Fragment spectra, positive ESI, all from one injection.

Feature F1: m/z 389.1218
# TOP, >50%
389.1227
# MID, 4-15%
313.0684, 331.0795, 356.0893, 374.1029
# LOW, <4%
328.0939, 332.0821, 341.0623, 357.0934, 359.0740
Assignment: Artemetin, COc1ccc(-c2oc3cc(OC)c(OC)c(O)c3c(=O)c2OC)cc1OC or a close isomer (C20H20O8, [M+H]+). RT 5.3 min.
Peak formulas, by exact mass: 389.1227 = precursor; 359.0740 = C18H15O8+ loss of C2H6; 341.0623 = C18H13O7+ loss of C2H8O; 331.0795 = C17H15O7+ loss of C3H6O; 313.0684 = C17H13O6+ loss of C3H8O2
Candidates for C20H20O8 [M+H]+, with the chance of each: Artemetin, COc1ccc(-c2oc3cc(OC)c(OC)c(O)c3c(=O)c2OC)cc1OC, p=22%; not listed, p=78%

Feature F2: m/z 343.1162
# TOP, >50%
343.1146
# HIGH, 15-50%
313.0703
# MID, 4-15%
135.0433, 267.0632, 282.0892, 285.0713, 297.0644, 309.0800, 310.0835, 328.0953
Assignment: Ion C19H19O6+, likely [M+H]+ of C19H18O6; structure open. Likely class: Flavonoids. RT 5.4 min.
Peak formulas, by exact mass: 343.1146 = precursor; 313.0703 = C17H13O6+ loss of C2H6; 267.0632 = C16H11O4+ loss of C3H8O2; 135.0433 = C8H7O2+
Candidates for C19H18O6 [M+H]+, with the chance of each: Scutellarein tetramethyl ether, COc1ccc(-c2cc(=O)c3c(OC)c(OC)c(OC)cc3o2)cc1, p=26%; 6-Demethoxytangeretin, COc1ccc(-c2cc(=O)c3c(OC)cc(OC)c(OC)c3o2)cc1, p=3%; not listed, p=71%

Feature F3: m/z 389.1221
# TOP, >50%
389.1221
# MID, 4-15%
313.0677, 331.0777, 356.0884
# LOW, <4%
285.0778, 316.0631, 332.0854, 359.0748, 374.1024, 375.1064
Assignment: Artemetin, COc1ccc(-c2oc3cc(OC)c(OC)c(O)c3c(=O)c2OC)cc1OC or a close isomer (C20H20O8, [M+H]+). Likely class: Flavonoids. RT 5.4 min.
Peak formulas, by exact mass: 389.1221 = precursor; 359.0748 = C18H15O8+ loss of C2H6; 331.0777 = C17H15O7+ loss of C3H6O; 313.0677 = C17H13O6+ loss of C3H8O2
Candidates for C20H20O8 [M+H]+, with the chance of each: Artemetin, COc1ccc(-c2oc3cc(OC)c(OC)c(O)c3c(=O)c2OC)cc1OC, p=21%; not listed, p=79%

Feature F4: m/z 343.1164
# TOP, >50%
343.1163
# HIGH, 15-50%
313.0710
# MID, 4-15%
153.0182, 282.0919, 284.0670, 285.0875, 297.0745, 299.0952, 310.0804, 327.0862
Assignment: Scutellarein tetramethyl ether, COc1ccc(-c2cc(=O)c3c(OC)c(OC)c(OC)cc3o2)cc1 or a close isomer (C19H18O6, [M+H]+). Likely class: Flavonoids. RT 5.4 min.
Peak formulas, by exact mass: 343.1163 = precursor; 327.0862 = C18H15O6+ loss of CH4; 313.0710 = C17H13O6+ loss of C2H6; 297.0745 = C17H13O5+ loss of C2H6O; 153.0182 = C7H5O4+
Candidates for C19H18O6 [M+H]+, with the chance of each: Scutellarein tetramethyl ether, COc1ccc(-c2cc(=O)c3c(OC)c(OC)c(OC)cc3o2)cc1, p=37%; 2-(4-hydroxy-3-methylphenyl)-5,6,7-trimethoxychromen-4-one, COc1cc2oc(-c3ccc(O)c(C)c3)cc(=O)c2c(OC)c1OC, p=3%; not listed, p=60%

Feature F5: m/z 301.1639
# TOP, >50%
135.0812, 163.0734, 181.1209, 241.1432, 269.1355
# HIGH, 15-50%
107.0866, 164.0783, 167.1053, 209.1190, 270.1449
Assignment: Ion C15H25O6+, likely [M+H]+ of C15H24O6; structure open. RT 5.7 min.
Peak formulas, by exact mass: 269.1355 = C14H21O5+ loss of CH4O; 241.1432 = C13H21O4+ loss of C2H4O2; 181.1209 = C11H17O2+; 167.1053 = C10H15O2+; 163.0734 = C10H11O2+; 135.0812 = C9H11O+; 107.0866 = C8H11+

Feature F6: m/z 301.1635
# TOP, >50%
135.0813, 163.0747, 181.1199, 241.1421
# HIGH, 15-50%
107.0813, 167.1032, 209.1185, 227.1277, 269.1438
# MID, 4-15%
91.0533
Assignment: Ion C15H25O6+, likely [M+H]+ of C15H24O6; structure open. RT 5.8 min.
Peak formulas, by exact mass: 241.1421 = C13H21O4+ loss of C2H4O2; 227.1277 = C12H19O4+ loss of C3H6O2; 181.1199 = C11H17O2+; 163.0747 = C10H11O2+; 135.0813 = C9H11O+; 91.0533 = C7H7+

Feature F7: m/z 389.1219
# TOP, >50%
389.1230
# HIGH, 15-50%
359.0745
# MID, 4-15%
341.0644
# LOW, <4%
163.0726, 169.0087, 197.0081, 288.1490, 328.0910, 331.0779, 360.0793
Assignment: Ion C20H21O8+, likely [M+H]+ of C20H20O8; structure open. RT 6.0 min.
Peak formulas, by exact mass: 389.1230 = precursor; 359.0745 = C18H15O8+ loss of C2H6; 341.0644 = C18H13O7+ loss of C2H8O; 331.0779 = C17H15O7+ loss of C3H6O; 197.0081 = C8H5O6+
Candidates for C20H20O8 [M+H]+, with the chance of each: 5-Demethylnobiletin, COc1ccc(-c2cc(=O)c3c(O)c(OC)c(OC)c(OC)c3o2)cc1OC, p=19%; UNII-8YB4C23QVN, COc1ccc(-c2cc(=O)c3c(OC)c(OC)c(O)c(OC)c3o2)cc1OC, p=10%; COc1ccc(-c2cc(=O)c3c(OC)c(OC)c(OC)c(O)c3o2)cc1OC, p=9%; 4'-hydroxy-3',5,6,7,8-pentamethoxyflavone, COc1cc(-c2cc(=O)c3c(OC)c(OC)c(OC)c(OC)c3o2)ccc1O, p=6%; not listed, p=56%

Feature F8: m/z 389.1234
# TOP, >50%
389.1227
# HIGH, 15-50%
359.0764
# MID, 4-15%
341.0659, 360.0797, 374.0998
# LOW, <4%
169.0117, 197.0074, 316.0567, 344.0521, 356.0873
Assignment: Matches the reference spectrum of 5-Demethylnobiletin. Formula C20H20O8, ion [M+H]+, structure COc1ccc(-c2cc(=O)c3c(O)c(OC)c(OC)c(OC)c3o2)cc1OC. Belongs to Phenylpropanoids and polyketides / Flavonoids. RT 6.0 min.
Peak formulas, by exact mass: 389.1227 = precursor; 359.0764 = C18H15O8+ loss of C2H6; 341.0659 = C18H13O7+ loss of C2H8O; 197.0074 = C8H5O6+; 169.0117 = C7H5O5+

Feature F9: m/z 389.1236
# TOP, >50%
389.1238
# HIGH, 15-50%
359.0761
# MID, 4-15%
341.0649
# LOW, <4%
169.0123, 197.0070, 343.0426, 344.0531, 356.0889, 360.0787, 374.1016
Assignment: C20H20O8, seen as [M+H]+. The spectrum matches 5-Demethylnobiletin, COc1ccc(-c2cc(=O)c3c(O)c(OC)c(OC)c(OC)c3o2)cc1OC (MSI level 2). (Phenylpropanoids and polyketides > Flavonoids). RT 6.0 min.
Peak formulas, by exact mass: 389.1238 = precursor; 359.0761 = C18H15O8+ loss of C2H6; 341.0649 = C18H13O7+ loss of C2H8O; 197.0070 = C8H5O6+; 169.0123 = C7H5O5+

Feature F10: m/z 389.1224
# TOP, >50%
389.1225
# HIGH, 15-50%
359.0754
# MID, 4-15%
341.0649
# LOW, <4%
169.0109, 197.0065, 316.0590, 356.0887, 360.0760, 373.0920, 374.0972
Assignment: [M+H]+ of 5-Demethylnobiletin (C20H20O8); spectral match. COc1ccc(-c2cc(=O)c3c(O)c(OC)c(OC)c(OC)c3o2)cc1OC. RT 6.0 min.
Peak formulas, by exact mass: 389.1225 = precursor; 373.0920 = C19H17O8+ loss of CH4; 359.0754 = C18H15O8+ loss of C2H6; 341.0649 = C18H13O7+ loss of C2H8O; 197.0065 = C8H5O6+; 169.0109 = C7H5O5+

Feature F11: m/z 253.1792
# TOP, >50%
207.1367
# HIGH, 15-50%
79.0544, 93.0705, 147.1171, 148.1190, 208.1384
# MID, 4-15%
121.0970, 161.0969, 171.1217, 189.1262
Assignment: The ion is C15H25O3+. RT 7.1 min.
Peak formulas, by exact mass: 207.1367 = C13H19O2+ loss of C2H6O; 189.1262 = C13H17O+ loss of C2H8O2; 147.1171 = C11H15+; 93.0705 = C7H9+; 79.0544 = C6H7+
Candidates for C15H24O3 [M+H]+, with the chance of each: CCCCCC1=CC(=CC(=O)OCC)CCCO1, p=9%; CCCC1CC(C)=CCC1(C(C)=O)C(=O)OCC, p=3%; not listed, p=88%

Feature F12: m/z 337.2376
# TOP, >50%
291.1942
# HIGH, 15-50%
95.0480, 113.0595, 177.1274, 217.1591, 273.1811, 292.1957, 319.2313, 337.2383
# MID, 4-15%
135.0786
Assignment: The ion is C20H33O4+. RT 7.2 min.
Peak formulas, by exact mass: 291.1942 = C18H27O3+ loss of C2H6O; 217.1591 = C15H21O+; 177.1274 = C12H17O+; 135.0786 = C9H11O+; 113.0595 = C6H9O2+; 95.0480 = C6H7O+

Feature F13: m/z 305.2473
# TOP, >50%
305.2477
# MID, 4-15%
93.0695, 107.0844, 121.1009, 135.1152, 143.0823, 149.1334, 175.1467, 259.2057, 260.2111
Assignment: The ion is C20H33O2+. RT 8.7 min.
Peak formulas, by exact mass: 305.2477 = precursor; 259.2057 = C18H27O+ loss of C2H6O; 175.1467 = C13H19+; 149.1334 = C11H17+; 135.1152 = C10H15+; 121.1009 = C9H13+; 107.0844 = C8H11+; 93.0695 = C7H9+

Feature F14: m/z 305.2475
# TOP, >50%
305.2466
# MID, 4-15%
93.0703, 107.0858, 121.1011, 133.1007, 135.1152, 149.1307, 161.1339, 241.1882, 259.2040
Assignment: The ion is C20H33O2+. RT 8.7 min.
Peak formulas, by exact mass: 305.2466 = precursor; 259.2040 = C18H27O+ loss of C2H6O; 149.1307 = C11H17+; 135.1152 = C10H15+; 133.1007 = C10H13+; 121.1011 = C9H13+; 107.0858 = C8H11+; 93.0703 = C7H9+

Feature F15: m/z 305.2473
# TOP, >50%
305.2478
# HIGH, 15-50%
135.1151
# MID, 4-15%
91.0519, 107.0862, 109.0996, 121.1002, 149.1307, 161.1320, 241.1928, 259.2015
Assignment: The ion is C20H33O2+. RT 8.8 min.
Peak formulas, by exact mass: 305.2478 = precursor; 241.1928 = C18H25+ loss of C2H8O2; 161.1320 = C12H17+; 149.1307 = C11H17+; 135.1151 = C10H15+; 121.1002 = C9H13+; 109.0996 = C8H13+; 107.0862 = C8H11+

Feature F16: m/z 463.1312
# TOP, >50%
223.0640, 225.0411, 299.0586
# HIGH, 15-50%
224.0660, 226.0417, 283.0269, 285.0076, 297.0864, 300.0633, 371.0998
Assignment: The ion is C23H22F3N2O3S+. RT 9.2 min.
Peak formulas, by exact mass: 223.0640 = C14H8FN2+

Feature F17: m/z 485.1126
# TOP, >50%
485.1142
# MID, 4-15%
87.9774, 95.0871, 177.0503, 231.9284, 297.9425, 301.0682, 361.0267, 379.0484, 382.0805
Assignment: The ion is C23H21F3N2NaO3S+. Another ion of the same compound would help confirm this. RT 9.3 min.

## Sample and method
Species: Citrus sinensis
MS platform: maXis 4G
Run details: material: leaf; extract: ethanol (100%)
Title: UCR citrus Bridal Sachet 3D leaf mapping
